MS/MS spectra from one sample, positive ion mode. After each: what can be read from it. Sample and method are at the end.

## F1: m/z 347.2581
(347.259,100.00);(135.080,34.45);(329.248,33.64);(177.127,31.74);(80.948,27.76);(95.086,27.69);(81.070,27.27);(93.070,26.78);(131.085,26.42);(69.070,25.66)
The ion is C22H35O3+. (p = 1.00). RT = 267 s.
Assigned peaks: 69.070 = C5H9+; 81.070 = C6H9+; 93.070 = C7H9+; 95.086 = C7H11+; 131.085 = C10H11+; 135.080 = C9H11O+; 177.127 = C12H17O+; 329.248 = C22H33O2+ (loss of H2O); 347.259 = precursor

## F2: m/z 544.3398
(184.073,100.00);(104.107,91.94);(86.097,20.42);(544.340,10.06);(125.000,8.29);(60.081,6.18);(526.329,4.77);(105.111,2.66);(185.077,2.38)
Level 3: LPC 20:4 | C28H50NO7P | [M+H]+. RT = 249 s.
Assigned peaks: 60.081 = C3H10N+; 86.097 = C5H12N+; 104.107 = C5H14NO+; 125.000 = C2H6O4P+; 184.073 = C5H15NO4P+; 526.329 = C28H49NO6P+ (loss of H2O); 544.340 = precursor

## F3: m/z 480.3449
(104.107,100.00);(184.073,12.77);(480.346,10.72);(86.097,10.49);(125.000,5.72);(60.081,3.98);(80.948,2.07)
The ion is C24H51NO6P+. (p = 1.00). RT = 248 s.
Assigned peaks: 86.097 = C5H12N+; 104.107 = C5H14NO+; 125.000 = C2H6O4P+; 184.073 = C5H15NO4P+; 480.346 = precursor

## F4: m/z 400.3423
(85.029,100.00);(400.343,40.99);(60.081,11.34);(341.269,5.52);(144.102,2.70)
The ion is C23H46NO4+. Class: Fatty Acyls. (p = 1.00). RT = 275 s.
Assigned peaks: 60.081 = C3H10N+; 85.029 = C4H5O2+; 341.269 = C20H37O4+ (loss of C3H9N); 400.343 = precursor

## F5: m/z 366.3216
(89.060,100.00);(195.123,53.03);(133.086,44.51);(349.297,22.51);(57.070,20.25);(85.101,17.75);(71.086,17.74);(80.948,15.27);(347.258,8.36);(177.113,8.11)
C19H44NO5+; most likely C19H40O5 as [M+NH4]+. No structure assigned. (p = 0.96). RT = 281 s.
Assigned peaks: 57.070 = C4H9+; 71.086 = C5H11+; 85.101 = C6H13+; 195.123 = C8H19O5+; 349.297 = C19H41O5+ (loss of NH3)
Candidates for C19H40O5 [M+NH4]+, with the chance of each: 0.49 2-[2-[2-(2-undecoxyethoxy)ethoxy]ethoxy]ethanol, CCCCCCCCCCCOCCOCCOCCOCCO; 0.51 not listed

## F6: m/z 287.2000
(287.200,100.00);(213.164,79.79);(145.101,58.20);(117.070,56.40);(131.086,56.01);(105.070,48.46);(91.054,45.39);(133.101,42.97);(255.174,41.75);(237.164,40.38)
The ion is C19H27O2+. (p = 1.00). RT = 272 s.
Assigned peaks: 91.054 = C7H7+; 105.070 = C8H9+; 117.070 = C9H9+; 131.086 = C10H11+; 133.101 = C10H13+; 145.101 = C11H13+; 213.164 = C16H21+ (loss of C3H6O2); 237.164 = C18H21+ (loss of CH6O2); 255.174 = C18H23O+ (loss of CH4O); 287.200 = precursor

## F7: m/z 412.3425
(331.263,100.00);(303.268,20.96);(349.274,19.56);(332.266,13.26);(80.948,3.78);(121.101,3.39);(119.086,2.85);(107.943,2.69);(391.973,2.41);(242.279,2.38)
C24H46NO4+; most likely C24H42O4 as [M+NH4]+. No structure assigned. (p = 0.95). RT = 248 s.
Assigned peaks: 303.268 = C21H35O+; 331.263 = C22H35O2+ (loss of C2H11NO2); 349.274 = C22H37O3+ (loss of C2H9NO)

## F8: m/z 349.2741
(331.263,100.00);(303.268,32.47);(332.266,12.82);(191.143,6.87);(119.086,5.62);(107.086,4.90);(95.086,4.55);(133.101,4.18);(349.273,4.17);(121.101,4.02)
The ion is C22H37O3+. (p = 1.00) Possibly an in-source product of F7. RT = 248 s.
Assigned peaks: 95.086 = C7H11+; 107.086 = C8H11+; 119.086 = C9H11+; 121.101 = C9H13+; 133.101 = C10H13+; 191.143 = C13H19O+; 303.268 = C21H35O+ (loss of CH2O2); 331.263 = C22H35O2+ (loss of H2O); 349.273 = precursor

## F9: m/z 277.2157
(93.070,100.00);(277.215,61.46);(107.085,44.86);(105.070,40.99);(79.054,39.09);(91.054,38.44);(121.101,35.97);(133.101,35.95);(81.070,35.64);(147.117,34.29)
The ion is C18H29O2+. May be an in-source fragment. (p = 1.00). RT = 252 s.
Assigned peaks: 79.054 = C6H7+; 81.070 = C6H9+; 91.054 = C7H7+; 93.070 = C7H9+; 105.070 = C8H9+; 107.085 = C8H11+; 121.101 = C9H13+; 133.101 = C10H13+; 147.117 = C11H15+; 277.215 = precursor

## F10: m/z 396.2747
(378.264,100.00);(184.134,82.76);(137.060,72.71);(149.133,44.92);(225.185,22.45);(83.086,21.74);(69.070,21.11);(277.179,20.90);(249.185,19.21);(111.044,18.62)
C22H38NO5+; most likely C22H37NO5 as [M+H]+. No structure assigned. (p = 0.82). RT = 249 s.
Assigned peaks: 69.070 = C5H9+; 83.086 = C6H11+; 111.044 = C6H7O2+; 137.060 = C8H9O2+; 149.133 = C11H17+; 184.134 = C10H18NO2+; 225.185 = C14H25O2+; 249.185 = C16H25O2+; 277.179 = C17H25O3+; 378.264 = C22H36NO4+ (loss of H2O)

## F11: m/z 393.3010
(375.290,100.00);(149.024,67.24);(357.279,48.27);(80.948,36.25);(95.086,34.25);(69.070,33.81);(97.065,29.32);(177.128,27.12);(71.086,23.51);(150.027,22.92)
The ion is C24H41O4+. (p = 0.98). RT = 284 s.
Assigned peaks: 69.070 = C5H9+; 71.086 = C5H11+; 95.086 = C7H11+; 97.065 = C6H9O+; 149.024 = C8H5O3+; 177.128 = C12H17O+; 357.279 = C24H37O2+ (loss of 2 H2O); 375.290 = C24H39O3+ (loss of H2O)

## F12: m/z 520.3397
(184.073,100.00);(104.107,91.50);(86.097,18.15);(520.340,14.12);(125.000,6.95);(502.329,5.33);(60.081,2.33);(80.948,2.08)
Fragments are those of a lysophosphatidylcholine. Mass fits LPC 18:2, C26H50NO7P, as [M+H]+. RT = 253 s.
Assigned peaks: 86.097 = C5H12N+; 104.107 = C5H14NO+; 125.000 = C2H6O4P+; 184.073 = C5H15NO4P+; 502.329 = C26H49NO6P+ (loss of H2O); 520.340 = precursor

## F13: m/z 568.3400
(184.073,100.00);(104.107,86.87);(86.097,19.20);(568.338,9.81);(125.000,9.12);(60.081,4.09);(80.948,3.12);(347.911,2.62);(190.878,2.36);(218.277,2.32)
LPC 22:6, C30H50NO7P, [M+H]+; lysophosphatidylcholine by its class-specific fragments. The chain is known only by its carbons and double bonds. RT = 250 s.
Assigned peaks: 60.081 = C3H10N+; 86.097 = C5H12N+; 104.107 = C5H14NO+; 125.000 = C2H6O4P+; 184.073 = C5H15NO4P+; 568.338 = precursor

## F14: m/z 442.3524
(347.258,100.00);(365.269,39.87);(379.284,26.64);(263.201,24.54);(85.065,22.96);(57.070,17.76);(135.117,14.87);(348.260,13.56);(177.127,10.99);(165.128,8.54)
C25H48NO5+; most likely C25H44O5 as [M+NH4]+. No structure assigned. (p = 0.91). RT = 267 s.
Assigned peaks: 57.070 = C4H9+; 85.065 = C5H9O+; 135.117 = C10H15+; 165.128 = C11H17O+; 177.127 = C12H17O+; 347.258 = C22H35O3+ (loss of C3H13NO2); 365.269 = C22H37O4+ (loss of C3H11NO); 379.284 = C23H39O4+ (loss of C2H9NO)

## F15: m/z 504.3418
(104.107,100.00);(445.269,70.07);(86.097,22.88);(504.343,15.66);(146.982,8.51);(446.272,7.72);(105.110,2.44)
The ion is C24H52NNaO6P+. Class: Glycerophospholipids. (p = 1.00). RT = 264 s.
Assigned peaks: 86.097 = C5H12N+; 104.107 = C5H14NO+; 146.982 = C2H5NaO4P+; 445.269 = C21H43NaO6P+ (loss of C3H9N); 504.343 = precursor

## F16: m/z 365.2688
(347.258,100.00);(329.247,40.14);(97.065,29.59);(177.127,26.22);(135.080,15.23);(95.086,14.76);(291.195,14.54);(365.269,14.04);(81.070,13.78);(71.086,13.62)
C22H37O4+; most likely C22H36O4 as [M+H]+. No structure assigned. (p = 0.80). RT = 259 s.
Assigned peaks: 71.086 = C5H11+; 81.070 = C6H9+; 95.086 = C7H11+; 97.065 = C6H9O+; 135.080 = C9H11O+; 177.127 = C12H17O+; 291.195 = C18H27O3+ (loss of C4H10O); 329.247 = C22H33O2+ (loss of 2 H2O); 347.258 = C22H35O3+ (loss of H2O); 365.269 = precursor

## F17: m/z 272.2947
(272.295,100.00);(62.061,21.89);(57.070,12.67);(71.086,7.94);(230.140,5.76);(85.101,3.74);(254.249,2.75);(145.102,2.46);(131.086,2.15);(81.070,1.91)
C17H38NO+; most likely C17H37NO as [M+H]+. No structure assigned. (p = 0.96). RT = 244 s.
Assigned peaks: 57.070 = C4H9+; 62.061 = C2H8NO+; 71.086 = C5H11+; 81.070 = C6H9+; 85.101 = C6H13+; 272.295 = precursor
Candidates for C17H37NO [M+H]+, with the chance of each: 0.17 CCCCCCCCCCCCCC(C)NCCO (in silico); 0.83 not listed

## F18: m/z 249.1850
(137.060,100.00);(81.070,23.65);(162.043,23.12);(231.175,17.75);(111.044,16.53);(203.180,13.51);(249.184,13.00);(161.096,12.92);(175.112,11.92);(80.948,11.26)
The ion is C16H25O2+. (p = 0.99). RT = 242 s.
Assigned peaks: 81.070 = C6H9+; 111.044 = C6H7O2+; 137.060 = C8H9O2+; 161.096 = C11H13O+ (loss of C5H12O); 175.112 = C12H15O+ (loss of C4H10O); 203.180 = C15H23+ (loss of CH2O2); 231.175 = C16H23O+ (loss of H2O); 249.184 = precursor

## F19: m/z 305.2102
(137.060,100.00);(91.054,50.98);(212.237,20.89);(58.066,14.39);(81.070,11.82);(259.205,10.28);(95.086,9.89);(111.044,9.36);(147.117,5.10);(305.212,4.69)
The ion is C19H29O3+. (p = 0.99). RT = 269 s.
Assigned peaks: 81.070 = C6H9+; 91.054 = C7H7+; 95.086 = C7H11+; 111.044 = C6H7O2+; 137.060 = C8H9O2+; 147.117 = C11H15+; 259.205 = C18H27O+ (loss of CH2O2); 305.212 = precursor

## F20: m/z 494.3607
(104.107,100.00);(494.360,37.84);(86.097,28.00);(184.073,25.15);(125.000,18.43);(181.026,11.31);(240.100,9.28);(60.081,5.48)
[M+H]+ of LPC O-17:1, C25H52NO6P. (p = 0.98). RT = 276 s.
Assigned peaks: 60.081 = C3H10N+; 86.097 = C5H12N+; 104.107 = C5H14NO+; 125.000 = C2H6O4P+; 181.026 = C5H10O5P+; 184.073 = C5H15NO4P+; 240.100 = C8H19NO5P+; 494.360 = precursor

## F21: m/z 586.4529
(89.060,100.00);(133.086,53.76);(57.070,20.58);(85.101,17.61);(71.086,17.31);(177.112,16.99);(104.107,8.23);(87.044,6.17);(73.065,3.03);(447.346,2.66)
The ion is C29H64NO10+. (p = 1.00). RT = 277 s.
Assigned peaks: 57.070 = C4H9+; 71.086 = C5H11+; 85.101 = C6H13+; 87.044 = C4H7O2+; 89.060 = C4H9O2+; 133.086 = C6H13O3+; 177.112 = C8H17O4+

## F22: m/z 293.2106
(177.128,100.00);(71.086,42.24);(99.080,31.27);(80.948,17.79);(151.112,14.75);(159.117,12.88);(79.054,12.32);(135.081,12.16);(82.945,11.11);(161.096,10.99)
The ion is C18H29O3+. (p = 1.00). RT = 259 s.
Assigned peaks: 71.086 = C5H11+; 79.054 = C6H7+; 99.080 = C6H11O+; 135.081 = C9H11O+; 151.112 = C10H15O+; 159.117 = C12H15+; 161.096 = C11H13O+; 177.128 = C12H17O+

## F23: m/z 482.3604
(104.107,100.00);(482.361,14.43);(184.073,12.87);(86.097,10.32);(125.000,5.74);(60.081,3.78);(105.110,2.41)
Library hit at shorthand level: LPC O-16:0 | C24H52NO6P | [M+H]+. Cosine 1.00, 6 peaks. RT = 271 s.
Assigned peaks: 60.081 = C3H10N+; 86.097 = C5H12N+; 104.107 = C5H14NO+; 125.000 = C2H6O4P+; 184.073 = C5H15NO4P+; 482.361 = precursor

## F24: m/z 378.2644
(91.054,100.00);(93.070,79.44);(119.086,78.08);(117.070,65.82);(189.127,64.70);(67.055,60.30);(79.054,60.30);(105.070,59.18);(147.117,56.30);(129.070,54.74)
The ion is C22H36NO4+. (p = 1.00). RT = 246 s.
Assigned peaks: 67.055 = C5H7+; 79.054 = C6H7+; 91.054 = C7H7+; 93.070 = C7H9+; 105.070 = C8H9+; 117.070 = C9H9+; 119.086 = C9H11+; 129.070 = C10H9+; 147.117 = C11H15+; 189.127 = C13H17O+

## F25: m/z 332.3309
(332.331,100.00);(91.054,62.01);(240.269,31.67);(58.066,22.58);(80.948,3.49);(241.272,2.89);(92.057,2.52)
The ion is C23H42N+. (p = 1.00). RT = 284 s.
Assigned peaks: 58.066 = C3H8N+; 91.054 = C7H7+; 240.269 = C16H34N+ (loss of C7H8); 332.331 = precursor

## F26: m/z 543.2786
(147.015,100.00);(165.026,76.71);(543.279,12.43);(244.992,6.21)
No confident match or formula. RT = 270 s

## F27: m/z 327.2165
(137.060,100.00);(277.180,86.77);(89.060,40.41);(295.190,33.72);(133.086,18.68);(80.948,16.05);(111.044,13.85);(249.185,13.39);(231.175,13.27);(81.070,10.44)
C18H31O5+; most likely C18H30O5 as [M+H]+. No structure assigned. (p = 0.95). RT = 243 s.
Assigned peaks: 81.070 = C6H9+; 111.044 = C6H7O2+; 137.060 = C8H9O2+; 231.175 = C16H23O+ (loss of C2H8O4); 249.185 = C16H25O2+ (loss of C2H6O3); 277.180 = C17H25O3+ (loss of CH6O2); 295.190 = C17H27O4+ (loss of CH4O)
Candidates for C18H30O5 [M+H]+, with the chance of each: 0.08 11-(2-methoxy-3,4-dimethyl-5-oxofuran-2-yl)undecanoic acid, COC1(CCCCCCCCCCC(=O)O)OC(=O)C(C)=C1C; 0.03 COC(=O)CCCCCCCCCCC1(O)OC(=O)C(C)=C1C; 0.89 not listed

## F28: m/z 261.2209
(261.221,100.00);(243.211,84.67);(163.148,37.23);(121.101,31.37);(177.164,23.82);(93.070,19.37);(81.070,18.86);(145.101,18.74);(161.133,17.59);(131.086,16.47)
The ion is C18H29O+. (p = 1.00). RT = 254 s.
Assigned peaks: 81.070 = C6H9+; 93.070 = C7H9+; 121.101 = C9H13+; 131.086 = C10H11+; 145.101 = C11H13+; 161.133 = C12H17+; 163.148 = C12H19+ (loss of C6H10O); 177.164 = C13H21+ (loss of C5H8O); 243.211 = C18H27+ (loss of H2O); 261.221 = precursor

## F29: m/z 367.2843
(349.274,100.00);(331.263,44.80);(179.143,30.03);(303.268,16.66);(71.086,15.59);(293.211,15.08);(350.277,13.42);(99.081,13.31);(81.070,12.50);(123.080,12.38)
C22H39O4+; most likely C22H38O4 as [M+H]+. No structure assigned. (p = 0.93). RT = 264 s.
Assigned peaks: 71.086 = C5H11+; 81.070 = C6H9+; 99.081 = C6H11O+; 123.080 = C8H11O+; 179.143 = C12H19O+; 293.211 = C18H29O3+ (loss of C4H10O); 303.268 = C21H35O+ (loss of CH2O2 + H2O); 331.263 = C22H35O2+ (loss of 2 H2O); 349.274 = C22H37O3+ (loss of H2O)

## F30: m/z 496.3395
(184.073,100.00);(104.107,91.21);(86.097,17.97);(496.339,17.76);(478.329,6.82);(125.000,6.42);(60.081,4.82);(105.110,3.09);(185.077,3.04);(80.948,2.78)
Lipid: LPC 16:0 (C24H50NO7P, [M+H]+). RT = 258 s.
Assigned peaks: 60.081 = C3H10N+; 86.097 = C5H12N+; 104.107 = C5H14NO+; 125.000 = C2H6O4P+; 184.073 = C5H15NO4P+; 478.329 = C24H49NO6P+ (loss of H2O); 496.339 = precursor

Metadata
Source given for the study: environmental samples
Instrument: Q Exactive
Preparation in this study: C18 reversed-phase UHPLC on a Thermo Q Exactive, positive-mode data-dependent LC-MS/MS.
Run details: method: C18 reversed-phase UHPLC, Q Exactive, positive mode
Dataset: EMP 500 Metabolomics
Accession: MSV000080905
